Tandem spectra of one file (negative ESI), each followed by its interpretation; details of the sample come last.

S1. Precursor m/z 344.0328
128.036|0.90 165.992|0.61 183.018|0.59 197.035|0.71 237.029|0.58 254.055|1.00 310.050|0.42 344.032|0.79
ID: Unassigned. Elutes at 11.3 min. Energy setting: 77.

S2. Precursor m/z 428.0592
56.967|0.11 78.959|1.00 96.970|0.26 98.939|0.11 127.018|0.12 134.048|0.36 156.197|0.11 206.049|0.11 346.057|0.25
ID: No annotation. Elutes at 11.3 min. Energy setting: 77.

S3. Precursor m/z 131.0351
51.057|0.08 69.903|0.09 75.956|0.07 87.045|1.00 [C4H7O2- loss of CO2] 113.025|0.08 [C5H5O3- loss of H2O] 131.035|0.26 [precursor]
ID: The ion is C5H7O4-. Elutes at 11.3 min. Energy setting: 77.

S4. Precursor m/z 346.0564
78.959|1.00 [O3P-] 96.970|0.21 [H2O4P-] 134.047|0.11 [C5H4N5-] 346.056|0.07 [precursor]
ID: adenosine 5'-monophosphate, C10H14N5O7P, [M-H]-, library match (level 2). SMILES n1cnc(N)c2ncn(C3OC(COP(=O)(O)O)C(O)C3O)c12 Alternative with the same formula: 3'-AMP (Nc1ncnc2c1ncn2C1OC(CO)C(OP(=O)(O)O)C1O). Belongs to Nucleosides, nucleotides, and analogues / Purine nucleotides. Possibly an in-source product of S2. Elutes at 11.3 min. Energy setting: 77.

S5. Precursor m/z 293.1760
79.915|0.08 180.194|0.10 220.147|0.58 [C14H20O2-•] 221.155|1.00 [C14H21O2- loss of C3H4O2] 226.780|0.08 236.106|0.67 [C13H16O4-•]
ID: Formula only (level 4): ion C17H25O4-; adduct uncertain. Elutes at 11.4 min. Energy setting: 77.

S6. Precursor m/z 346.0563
78.959|1.00 [O3P-] 96.970|0.19 [H2O4P-] 134.047|0.11 [C5H4N5-] 150.981|0.03 346.057|0.06 [precursor]
ID: adenosine 5'-monophosphate, C10H14N5O7P, [M-H]-, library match (level 2). SMILES Nc1ncnc2c1ncn2C1OC(COP(=O)(O)O)C(O)C1O Could also be 3'-AMP (Nc1ncnc2c1ncn2C1OC(CO)C(OP(=O)(O)O)C1O). (Nucleosides, nucleotides, and analogues > Purine nucleotides). Elutes at 11.4 min. Energy setting: 77.

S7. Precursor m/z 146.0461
102.056|1.00 [C4H8NO2- loss of CO2] 128.036|0.43 [C5H6NO3- loss of H2O] 146.046|0.32 [precursor]
ID: C5H8NO4-; most likely C5H9NO4 as [M-H]-. No structure assigned. Elutes at 11.4 min. Energy setting: 77.
Possible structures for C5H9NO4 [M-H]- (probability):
- glutamic acid, NC(CCC(=O)O)C(=O)O: 0.21
- threo-beta-Methylaspartic acid, CC(C(=O)O)C(N)C(=O)O: 0.04
- none of these: 0.75

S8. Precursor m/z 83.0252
40.007|0.13 41.015|0.37 68.002|0.07 [C2N2O-•] 83.025|1.00 [precursor]
ID: C3H3N2O-; most likely C3H4N2O as [M-H]-. No structure assigned. Elutes at 11.4 min. Energy setting: 77.
Possible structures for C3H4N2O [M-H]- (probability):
- N-cyanoacetamide, CC(=O)NC#N: 0.43
- none of these: 0.57

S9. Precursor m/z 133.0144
43.019|0.13 [C2H3O- loss of C2H2O4] 71.014|0.51 [C3H3O2- loss of CH2O3] 72.993|0.12 [C2HO3- loss of C2H4O2] 97.932|0.13 115.004|1.00 [C4H3O4- loss of H2O] 133.015|0.43 [precursor]
ID: The ion is C4H5O5-. Elutes at 11.4 min. Energy setting: 77.

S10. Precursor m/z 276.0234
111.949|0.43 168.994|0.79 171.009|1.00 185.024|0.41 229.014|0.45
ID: Unassigned. Elutes at 11.4 min. Energy setting: 77.

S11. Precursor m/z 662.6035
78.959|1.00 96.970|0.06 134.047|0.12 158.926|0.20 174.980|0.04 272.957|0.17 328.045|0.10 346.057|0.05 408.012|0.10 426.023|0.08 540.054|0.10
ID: Unassigned. Elutes at 11.5 min. Energy setting: 77.

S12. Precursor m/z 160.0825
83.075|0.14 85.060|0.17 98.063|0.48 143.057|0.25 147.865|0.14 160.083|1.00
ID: Unassigned. Elutes at 11.5 min. Energy setting: 77.

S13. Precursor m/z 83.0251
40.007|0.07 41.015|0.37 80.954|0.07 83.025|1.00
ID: The ion is C3H3N2O-. Elutes at 11.5 min. Energy setting: 77.
Possible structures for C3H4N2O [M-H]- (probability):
- 1,3-Dihydroimidazol-2-one, O=c1[nH]cc[nH]1: 0.28
- Cyanoacetamide, N#CCC(N)=O: 0.05
- 4H-1,3-oxazol-5-imine, N=C1CN=CO1: 0.03
- none of these: 0.64

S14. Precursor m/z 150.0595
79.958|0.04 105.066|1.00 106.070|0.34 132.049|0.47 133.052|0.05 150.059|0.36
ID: No annotation. Elutes at 11.5 min. Energy setting: 77.

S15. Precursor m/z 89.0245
43.019|0.47 [C2H3O- loss of CH2O2] 43.995|0.08 59.014|0.09 [C2H3O2- loss of CH2O] 89.024|1.00 [precursor]
ID: The ion is C3H5O3-. Elutes at 11.5 min. Energy setting: 77.

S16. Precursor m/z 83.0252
40.007|0.11 41.015|0.27 41.999|0.05 [CNO- loss of C2H3N] 68.002|0.06 [C2N2O-•] 83.025|1.00 [precursor]
ID: C3H3N2O-; most likely C3H4N2O as [M-H]-. No structure assigned. Elutes at 11.6 min. Energy setting: 77.
Possible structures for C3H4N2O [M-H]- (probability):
- N-cyanoacetamide, CC(=O)NC#N: 0.43
- none of these: 0.57

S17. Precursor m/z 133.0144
71.014|0.57 [C3H3O2- loss of CH2O3] 72.993|0.16 [C2HO3- loss of C2H4O2] 97.932|0.15 115.004|1.00 [C4H3O4- loss of H2O] 133.015|0.48 [precursor]
ID: The ion is C4H5O5-. Elutes at 11.6 min. Energy setting: 77.

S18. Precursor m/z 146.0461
102.056|1.00 [C4H8NO2- loss of CO2] 128.036|0.46 [C5H6NO3- loss of H2O] 146.046|0.43 [precursor]
ID: [M-H]- of C5H9NO4: glutamic acid, NC(CCC(=O)O)C(=O)O. Class: Carboxylic acids and derivatives. Elutes at 11.6 min. Energy setting: 77.
Possible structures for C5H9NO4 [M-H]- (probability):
- glutamic acid, NC(CCC(=O)O)C(=O)O: 0.96
- none of these: 0.04

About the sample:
Source: Escherichia coli
Instrument: Thermo Orbitrap Exploris 240
Time: 4 h
Strain: clinical isolate
Material: bacterial cell pellet
Dose: 4x MIC
Study: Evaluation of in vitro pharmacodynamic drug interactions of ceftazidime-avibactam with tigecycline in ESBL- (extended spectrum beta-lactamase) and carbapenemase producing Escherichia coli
